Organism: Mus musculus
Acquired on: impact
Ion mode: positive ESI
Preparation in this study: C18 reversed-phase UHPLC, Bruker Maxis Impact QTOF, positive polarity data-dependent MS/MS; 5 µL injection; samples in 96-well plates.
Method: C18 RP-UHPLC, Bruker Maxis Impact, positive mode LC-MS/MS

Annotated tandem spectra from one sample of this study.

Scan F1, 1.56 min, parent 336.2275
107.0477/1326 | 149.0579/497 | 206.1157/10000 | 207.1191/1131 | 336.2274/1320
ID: C18H30N3O3+; most likely C18H29N3O3 as [M+H]+. No structure assigned. Class: Phenols.
Peaks:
  m/z 336.2274 precursor
  m/z 206.1157 C12H16NO2+
  m/z 149.0579 C9H9O2+
  m/z 107.0477 C7H7O+
Possible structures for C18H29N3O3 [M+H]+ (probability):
  0.22 CC(=O)NCCCCNCCCNC(=O)CCc1ccc(O)cc1 (in silico)
  0.78 none of these

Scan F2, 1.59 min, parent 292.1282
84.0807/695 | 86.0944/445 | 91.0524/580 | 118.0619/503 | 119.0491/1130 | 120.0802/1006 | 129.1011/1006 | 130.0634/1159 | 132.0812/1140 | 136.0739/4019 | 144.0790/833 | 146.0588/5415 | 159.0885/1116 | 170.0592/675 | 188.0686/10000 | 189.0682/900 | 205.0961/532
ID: The ion is C14H18N3O4+. Class: Carboxylic acids and derivatives.
Peaks:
  m/z 205.0961 C11H13N2O2+
  m/z 188.0686 C11H10NO2+
  m/z 170.0592 C11H8NO+
  m/z 159.0885 C10H11N2+
  m/z 146.0588 C9H8NO+
  m/z 144.0790 C10H10N+
  m/z 136.0739 C8H10NO+
  m/z 132.0812 C9H10N+
  m/z 130.0634 C9H8N+
  m/z 119.0491 C8H7O+
  m/z 91.0524 C7H7+
  m/z 86.0944 C5H12N+
  m/z 84.0807 C5H10N+
Possible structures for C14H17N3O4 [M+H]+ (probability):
  0.30 NC(CO)C(=O)NC(Cc1c[nH]c2ccccc12)C(=O)O
  0.03 Trp-Ser, NC(Cc1c[nH]c2ccccc12)C(=O)NC(CO)C(=O)O
  0.67 none of these

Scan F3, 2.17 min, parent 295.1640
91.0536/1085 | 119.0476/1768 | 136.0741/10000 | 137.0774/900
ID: Putatively H-Tyr-Leu-OH (C15H22N2O4, [M+H]+): CC(C)CC(NC(=O)C(N)Cc1ccc(O)cc1)C(=O)O Alternative with the same formula: H-Tyr-Ile-OH (CCC(C)C(NC(=O)C(N)Cc1ccc(O)cc1)C(=O)O). (Organic acids and derivatives / Carboxylic acids and derivatives).
Peaks:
  m/z 136.0741 C8H10NO+
  m/z 119.0476 C8H7O+
  m/z 91.0536 C7H7+

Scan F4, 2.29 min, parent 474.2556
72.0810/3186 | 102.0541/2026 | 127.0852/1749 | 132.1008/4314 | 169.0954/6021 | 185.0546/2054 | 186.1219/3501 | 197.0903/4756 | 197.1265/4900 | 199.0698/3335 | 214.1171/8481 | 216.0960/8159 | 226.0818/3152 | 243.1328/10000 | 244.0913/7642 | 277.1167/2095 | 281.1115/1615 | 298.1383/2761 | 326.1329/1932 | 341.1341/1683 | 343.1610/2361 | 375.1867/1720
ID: C20H36N5O8+; most likely C20H35N5O8 as [M+H]+. No structure assigned.
Peaks:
  m/z 244.0913 C9H14N3O5+
  m/z 216.0960 C8H14N3O4+
  m/z 214.1171 C9H16N3O3+
  m/z 199.0698 C8H11N2O4+
  m/z 197.1265 C10H17N2O2+
  m/z 197.0903 C9H13N2O3+
  m/z 186.1219 C8H16N3O2+
  m/z 185.0546 C7H9N2O4+
  m/z 169.0954 C8H13N2O2+
  m/z 132.1008 C6H14NO2+
  m/z 127.0852 C6H11N2O+
  m/z 102.0541 C4H8NO2+
  m/z 72.0810 C4H10N+
Possible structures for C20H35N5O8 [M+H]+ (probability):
  0.11 CC(C)CC(NC(=O)C(CCC(=O)O)NC(=O)C(CC(N)=O)NC(=O)C(N)C(C)C)C(=O)O (in silico)
  0.04 CCC(C)C(NC(=O)C(CCC(=O)O)NC(=O)C(CC(N)=O)NC(=O)C(N)C(C)C)C(=O)O (in silico)
  0.85 none of these

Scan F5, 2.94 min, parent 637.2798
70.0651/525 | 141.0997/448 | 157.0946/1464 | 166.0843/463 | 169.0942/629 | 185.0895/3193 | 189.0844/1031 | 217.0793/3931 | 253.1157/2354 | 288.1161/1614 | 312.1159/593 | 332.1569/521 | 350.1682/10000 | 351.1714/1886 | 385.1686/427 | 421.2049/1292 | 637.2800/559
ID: C28H41N6O11+; most likely C28H40N6O11 as [M+H]+. No structure assigned. Class: Polypeptides.
Peaks:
  m/z 637.2800 precursor
  m/z 312.1159 C13H18N3O6+
  m/z 288.1161 C11H18N3O6+
  m/z 185.0895 C8H13N2O3+
  m/z 166.0843 C9H12NO2+
  m/z 157.0946 C7H13N2O2+
  m/z 141.0997 C7H13N2O+
  m/z 70.0651 C4H8N+
Possible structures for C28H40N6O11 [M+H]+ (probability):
  0.10 CC(NC(=O)C(CC(=O)O)NC(=O)C(N)C(C)O)C(=O)N1CCCC1C(=O)NC(CO)C(=O)NC(Cc1ccccc1)C(=O)O (in silico)
  0.90 none of these

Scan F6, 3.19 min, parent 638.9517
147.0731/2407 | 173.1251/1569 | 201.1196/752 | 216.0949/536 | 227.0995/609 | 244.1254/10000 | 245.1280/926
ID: Not annotated.

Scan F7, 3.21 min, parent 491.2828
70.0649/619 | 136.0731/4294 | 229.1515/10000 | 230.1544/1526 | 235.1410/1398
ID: The ion is C25H39N4O6+. Class: Carboxylic acids and derivatives.
Peaks:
  m/z 235.1410 C13H19N2O2+
  m/z 229.1515 C11H21N2O3+
  m/z 70.0649 C4H8N+

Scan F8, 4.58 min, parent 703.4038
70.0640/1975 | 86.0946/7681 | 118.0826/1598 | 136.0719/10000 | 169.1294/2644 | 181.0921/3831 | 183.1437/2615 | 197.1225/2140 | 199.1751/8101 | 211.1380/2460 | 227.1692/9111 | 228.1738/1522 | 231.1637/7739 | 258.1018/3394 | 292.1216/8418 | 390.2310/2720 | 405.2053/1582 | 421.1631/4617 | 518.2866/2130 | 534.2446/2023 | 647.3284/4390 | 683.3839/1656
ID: Formula C42H48F2N8 ([M+H]+), rings plus double bonds: 22. No structure assigned.
Peaks:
  m/z 683.3839 C42H48FN8+
  m/z 647.3284 C38H41F2N8+
  m/z 534.2446 C33H30F2N5+
  m/z 390.2310 C25H29FN3+
  m/z 292.1216 C18H15FN3+
  m/z 258.1018 C17H12N3+
  m/z 231.1637 C12H21F2N2+
  m/z 227.1692 C8H19N8+
  m/z 86.0946 C5H12N+
  m/z 70.0640 C4H8N+

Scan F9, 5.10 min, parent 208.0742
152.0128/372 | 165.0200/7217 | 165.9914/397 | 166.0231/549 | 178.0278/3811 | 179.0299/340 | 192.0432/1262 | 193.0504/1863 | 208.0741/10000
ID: Best formula C14H9NO as [M+H]+; not identified further.

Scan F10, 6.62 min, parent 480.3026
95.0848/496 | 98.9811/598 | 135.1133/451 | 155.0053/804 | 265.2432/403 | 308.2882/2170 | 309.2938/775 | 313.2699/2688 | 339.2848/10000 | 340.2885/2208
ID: lysophosphatidylethanolamine; LPE 18:1; C23H46NO7P; [M+H]+.
Peaks:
  m/z 339.2848 C21H39O3+
  m/z 313.2699 C19H37O3+
  m/z 308.2882 C20H38NO+
  m/z 95.0848 C7H11+

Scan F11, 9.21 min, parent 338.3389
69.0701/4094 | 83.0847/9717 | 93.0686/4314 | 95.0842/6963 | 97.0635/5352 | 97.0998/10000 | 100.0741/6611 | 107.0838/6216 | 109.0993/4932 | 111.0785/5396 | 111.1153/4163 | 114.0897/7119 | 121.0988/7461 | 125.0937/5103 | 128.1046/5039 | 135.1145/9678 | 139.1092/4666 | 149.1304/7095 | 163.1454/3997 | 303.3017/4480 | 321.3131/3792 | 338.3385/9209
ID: Best ion formula, uncertain: C22H44NO+.
Peaks:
  m/z 338.3385 precursor
  m/z 321.3131 C22H41O+
  m/z 303.3017 C22H39+
  m/z 163.1454 C12H19+
  m/z 149.1304 C11H17+
  m/z 139.1092 C9H15O+
  m/z 135.1145 C10H15+
  m/z 128.1046 C7H14NO+
  m/z 125.0937 C8H13O+
  m/z 121.0988 C9H13+
  m/z 114.0897 C6H12NO+
  m/z 111.1153 C8H15+
  m/z 111.0785 C7H11O+
  m/z 109.0993 C8H13+
  m/z 107.0838 C8H11+
  m/z 100.0741 C5H10NO+
  m/z 97.0998 C7H13+
  m/z 97.0635 C6H9O+
  m/z 95.0842 C7H11+
  m/z 93.0686 C7H9+
  m/z 83.0847 C6H11+
  m/z 69.0701 C5H9+

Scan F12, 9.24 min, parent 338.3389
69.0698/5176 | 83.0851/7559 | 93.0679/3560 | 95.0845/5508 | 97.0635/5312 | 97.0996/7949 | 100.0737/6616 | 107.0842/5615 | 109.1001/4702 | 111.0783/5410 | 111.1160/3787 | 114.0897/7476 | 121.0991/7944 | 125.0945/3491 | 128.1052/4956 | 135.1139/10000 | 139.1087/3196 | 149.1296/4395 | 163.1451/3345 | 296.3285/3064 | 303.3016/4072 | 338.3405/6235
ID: Best ion formula, uncertain: C22H44NO+.
Peaks:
  m/z 338.3405 precursor
  m/z 303.3016 C22H39+
  m/z 296.3285 C20H42N+
  m/z 163.1451 C12H19+
  m/z 149.1296 C11H17+
  m/z 139.1087 C9H15O+
  m/z 135.1139 C10H15+
  m/z 128.1052 C7H14NO+
  m/z 125.0945 C8H13O+
  m/z 121.0991 C9H13+
  m/z 114.0897 C6H12NO+
  m/z 111.1160 C8H15+
  m/z 111.0783 C7H11O+
  m/z 109.1001 C8H13+
  m/z 107.0842 C8H11+
  m/z 100.0737 C5H10NO+
  m/z 97.0996 C7H13+
  m/z 97.0635 C6H9O+
  m/z 95.0845 C7H11+
  m/z 93.0679 C7H9+
  m/z 83.0851 C6H11+
  m/z 69.0698 C5H9+
